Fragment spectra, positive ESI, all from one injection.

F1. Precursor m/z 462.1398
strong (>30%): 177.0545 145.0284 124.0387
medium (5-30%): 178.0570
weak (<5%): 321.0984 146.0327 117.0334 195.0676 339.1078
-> C22H24NO10+; most likely C22H23NO10 as [M+H]+. No structure assigned. It comes off at 3.3 min.
Candidates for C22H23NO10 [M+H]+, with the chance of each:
  10% COc1cc(C=CC(=O)OCC2OC(OC(=O)c3cccnc3)C(O)C(O)C2O)ccc1O (in silico)
  6% COc1cc(C=CC(=O)OCC2OC([n+]3cccc(C(=O)[O-])c3)C(O)C(O)C2O)ccc1O (in silico)
  84% none of these
Peak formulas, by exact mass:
  m/z 177.0545 C10H9O3+
  m/z 145.0284 C9H5O2+
  m/z 124.0387 C6H6NO2+

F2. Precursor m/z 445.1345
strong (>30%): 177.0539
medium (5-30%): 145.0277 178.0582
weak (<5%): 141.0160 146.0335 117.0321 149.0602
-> C19H25O12+; most likely C19H24O12 as [M+H]+. No structure assigned. It comes off at 3.5 min.
Peak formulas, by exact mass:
  m/z 177.0539 C10H9O3+
  m/z 145.0277 C9H5O2+

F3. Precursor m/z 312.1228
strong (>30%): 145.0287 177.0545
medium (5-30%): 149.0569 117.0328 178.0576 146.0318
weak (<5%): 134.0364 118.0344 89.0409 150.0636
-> Ion formula C18H18NO4+; adduct and structure open. It comes off at 3.9 min.
Peak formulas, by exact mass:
  m/z 177.0545 C10H9O3+
  m/z 145.0287 C9H5O2+
  m/z 117.0328 C8H5O+

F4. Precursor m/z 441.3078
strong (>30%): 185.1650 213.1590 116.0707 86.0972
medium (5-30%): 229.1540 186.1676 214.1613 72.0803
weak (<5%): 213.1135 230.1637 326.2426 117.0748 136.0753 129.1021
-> C22H41N4O5+; most likely C22H40N4O5 as [M+H]+. No structure assigned. It comes off at 4.1 min.
Peak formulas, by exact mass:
  m/z 229.1540 C11H21N2O3+
  m/z 213.1590 C11H21N2O2+
  m/z 185.1650 C10H21N2O+
  m/z 116.0707 C5H10NO2+
  m/z 86.0972 C5H12N+
  m/z 72.0803 C4H10N+

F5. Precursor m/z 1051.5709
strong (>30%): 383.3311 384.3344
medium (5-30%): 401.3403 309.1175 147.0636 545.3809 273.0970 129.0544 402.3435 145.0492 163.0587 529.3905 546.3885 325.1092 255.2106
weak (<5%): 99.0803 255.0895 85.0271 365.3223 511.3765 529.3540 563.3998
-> Ion formula C51H87O22+; adduct and structure open. It comes off at 4.5 min.
Peak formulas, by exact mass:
  m/z 401.3403 C27H45O2+
  m/z 383.3311 C27H43O+
  m/z 309.1175 C12H21O9+
  m/z 273.0970 C12H17O7+
  m/z 255.2106 C19H27+
  m/z 163.0587 C6H11O5+
  m/z 145.0492 C6H9O4+
  m/z 129.0544 C6H9O3+
  m/z 99.0803 C6H11O+

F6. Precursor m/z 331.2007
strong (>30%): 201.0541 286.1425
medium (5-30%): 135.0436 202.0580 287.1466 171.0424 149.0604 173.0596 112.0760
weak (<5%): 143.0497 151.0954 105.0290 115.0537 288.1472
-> C19H27N2O3+; most likely C19H26N2O3 as [M+H]+. No structure assigned. It comes off at 6.1 min.
Peak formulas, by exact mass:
  m/z 286.1425 C17H20NO3+ (loss of C2H7N)
  m/z 201.0541 C12H9O3+
  m/z 173.0596 C11H9O2+
  m/z 149.0604 C9H9O2+
  m/z 143.0497 C10H7O+
  m/z 135.0436 C8H7O2+
  m/z 112.0760 C6H10NO+

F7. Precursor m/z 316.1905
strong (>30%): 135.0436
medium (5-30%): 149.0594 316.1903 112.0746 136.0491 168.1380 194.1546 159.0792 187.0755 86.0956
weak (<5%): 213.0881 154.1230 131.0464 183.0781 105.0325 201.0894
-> Tentative: piperettine (C19H25NO3, [M+H]+), N1(C(=O)CCCCC=Cc2ccc3c(c2)OCO3)CCCCC1, or a close isomer. It comes off at 6.7 min.
Peak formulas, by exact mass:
  m/z 316.1903 C19H26NO3+ precursor
  m/z 194.1546 C12H20NO+
  m/z 187.0755 C12H11O2+
  m/z 135.0436 C8H7O2+
  m/z 112.0746 C6H10NO+

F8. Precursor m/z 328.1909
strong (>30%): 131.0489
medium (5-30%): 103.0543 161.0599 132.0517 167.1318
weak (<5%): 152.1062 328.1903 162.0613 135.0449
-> Ion formula C20H26NO3+; adduct and structure open. It comes off at 6.8 min.
Peak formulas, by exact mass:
  m/z 328.1903 C20H26NO3+ precursor
  m/z 161.0599 C10H9O2+
  m/z 152.1062 C9H14NO+
  m/z 131.0489 C9H7O+
  m/z 103.0543 C8H7+

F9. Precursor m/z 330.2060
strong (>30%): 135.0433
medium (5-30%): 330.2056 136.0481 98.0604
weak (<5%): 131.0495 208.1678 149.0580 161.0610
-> Ion formula C20H28NO3+; adduct and structure open. It comes off at 6.9 min.
Peak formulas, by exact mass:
  m/z 330.2056 C20H28NO3+ precursor
  m/z 135.0433 C8H7O2+
  m/z 131.0495 C9H7O+
  m/z 98.0604 C5H8NO+

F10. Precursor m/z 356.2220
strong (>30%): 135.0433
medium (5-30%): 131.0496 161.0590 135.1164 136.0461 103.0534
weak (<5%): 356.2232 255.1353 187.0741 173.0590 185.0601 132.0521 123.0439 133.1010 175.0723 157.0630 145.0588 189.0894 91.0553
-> Ion formula C22H30NO3+; adduct and structure open. It comes off at 7.4 min.
Peak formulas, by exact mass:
  m/z 356.2232 C22H30NO3+ precursor
  m/z 161.0590 C10H9O2+
  m/z 135.1164 C10H15+
  m/z 135.0433 C8H7O2+
  m/z 131.0496 C9H7O+
  m/z 103.0534 C8H7+

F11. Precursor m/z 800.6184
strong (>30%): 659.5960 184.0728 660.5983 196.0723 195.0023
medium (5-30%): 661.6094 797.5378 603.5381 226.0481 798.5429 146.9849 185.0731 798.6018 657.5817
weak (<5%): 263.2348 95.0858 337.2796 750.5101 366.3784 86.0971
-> Ion formula C45H87NO8P+; adduct and structure open. It comes off at 8.7 min.
Peak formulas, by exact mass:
  m/z 661.6094 C43H81O4+
  m/z 659.5960 C43H79O4+
  m/z 657.5817 C43H77O4+
  m/z 263.2348 C18H31O+
  m/z 196.0723 C6H15NO4P+
  m/z 184.0728 C5H15NO4P+
  m/z 146.9849 C4H4O4P+
  m/z 95.0858 C7H11+

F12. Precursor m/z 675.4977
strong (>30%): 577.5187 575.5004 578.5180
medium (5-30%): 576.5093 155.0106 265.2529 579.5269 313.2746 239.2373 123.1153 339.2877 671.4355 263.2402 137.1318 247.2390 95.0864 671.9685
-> C37H72O8P+; most likely C37H71O8P as [M+H]+. No structure assigned. It comes off at 9.3 min.
Peak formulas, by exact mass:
  m/z 577.5187 C37H69O4+ (loss of H3PO4)
  m/z 576.5093 C37H68O4+•
  m/z 575.5004 C37H67O4+ (loss of H5O4P)
  m/z 339.2877 C21H39O3+
  m/z 313.2746 C19H37O3+
  m/z 265.2529 C18H33O+
  m/z 239.2373 C16H31O+
  m/z 155.0106 C3H8O5P+
  m/z 137.1318 C10H17+
  m/z 95.0864 C7H11+

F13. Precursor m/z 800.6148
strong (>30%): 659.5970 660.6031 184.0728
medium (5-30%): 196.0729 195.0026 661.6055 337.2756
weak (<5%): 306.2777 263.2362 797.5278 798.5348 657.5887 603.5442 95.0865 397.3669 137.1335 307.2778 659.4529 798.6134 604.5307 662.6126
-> Ion formula C45H87NO8P+; adduct and structure open. Likely class: Glycerophospholipids. It comes off at 9.4 min.
Peak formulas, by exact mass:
  m/z 659.5970 C43H79O4+
  m/z 306.2777 C20H36NO+
  m/z 263.2362 C18H31O+
  m/z 196.0729 C6H15NO4P+
  m/z 184.0728 C5H15NO4P+

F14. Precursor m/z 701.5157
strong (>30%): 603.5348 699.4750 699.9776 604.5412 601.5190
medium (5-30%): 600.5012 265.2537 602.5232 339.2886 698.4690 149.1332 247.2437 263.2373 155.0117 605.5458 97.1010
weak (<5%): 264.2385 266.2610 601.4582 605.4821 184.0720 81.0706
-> C39H74O8P+; most likely C39H73O8P as [M+H]+. No structure assigned. It comes off at 9.5 min.
Peak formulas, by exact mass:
  m/z 604.5412 C39H72O4+•
  m/z 603.5348 C39H71O4+ (loss of H3PO4)
  m/z 602.5232 C39H70O4+•
  m/z 601.5190 C39H69O4+ (loss of H5O4P)
  m/z 601.4582 C34H66O6P+
  m/z 339.2886 C21H39O3+
  m/z 265.2537 C18H33O+
  m/z 263.2373 C18H31O+
  m/z 149.1332 C11H17+
  m/z 97.1010 C7H13+
  m/z 81.0706 C6H9+

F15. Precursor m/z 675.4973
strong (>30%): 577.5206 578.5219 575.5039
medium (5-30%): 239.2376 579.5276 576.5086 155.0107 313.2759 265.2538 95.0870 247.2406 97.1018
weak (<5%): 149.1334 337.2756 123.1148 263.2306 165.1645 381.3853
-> C37H72O8P+; most likely C37H71O8P as [M+H]+. No structure assigned. Likely class: Glycerophospholipids. It comes off at 9.8 min.
Peak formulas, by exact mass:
  m/z 577.5206 C37H69O4+ (loss of H3PO4)
  m/z 575.5039 C37H67O4+ (loss of H5O4P)
  m/z 265.2538 C18H33O+
  m/z 247.2406 C18H31+
  m/z 239.2376 C16H31O+
  m/z 155.0107 C3H8O5P+
  m/z 97.1018 C7H13+

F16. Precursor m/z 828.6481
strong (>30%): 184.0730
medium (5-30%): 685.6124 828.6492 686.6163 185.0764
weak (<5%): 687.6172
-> Ion formula C47H91NO8P+; adduct and structure open. Likely class: Glycerophospholipids. It comes off at 10.0 min.
Peak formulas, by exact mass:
  m/z 828.6492 C47H91NO8P+ precursor
  m/z 685.6124 C45H81O4+
  m/z 184.0730 C5H15NO4P+

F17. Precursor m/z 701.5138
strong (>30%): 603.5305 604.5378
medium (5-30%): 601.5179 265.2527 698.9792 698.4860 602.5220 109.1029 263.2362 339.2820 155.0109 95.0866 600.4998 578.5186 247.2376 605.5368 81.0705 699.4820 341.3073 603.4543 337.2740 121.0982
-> C39H74O8P+; most likely C39H73O8P as [M+H]+. No structure assigned. It comes off at 10.7 min.
Peak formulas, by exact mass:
  m/z 604.5378 C39H72O4+•
  m/z 603.5305 C39H71O4+ (loss of H3PO4)
  m/z 603.4543 C37H64O4P+ (loss of C2H10O4)
  m/z 601.5179 C39H69O4+ (loss of H5O4P)
  m/z 337.2740 C21H37O3+
  m/z 265.2527 C18H33O+
  m/z 263.2362 C18H31O+
  m/z 155.0109 C3H8O5P+
  m/z 81.0705 C6H9+

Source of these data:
Source given for the study: food metagenome
Acquired on: maXis
Preparation in this study: Ethanol extraction of food and beverage samples; C18 reversed-phase UHPLC; Bruker maXis Impact Q-TOF; positive polarity LC-MS/MS with ramped collision energies.
Material: food and beverage
Method: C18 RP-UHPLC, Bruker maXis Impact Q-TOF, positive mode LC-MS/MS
Extract: ethanol
Dataset: Global Foodomics dataset 3500
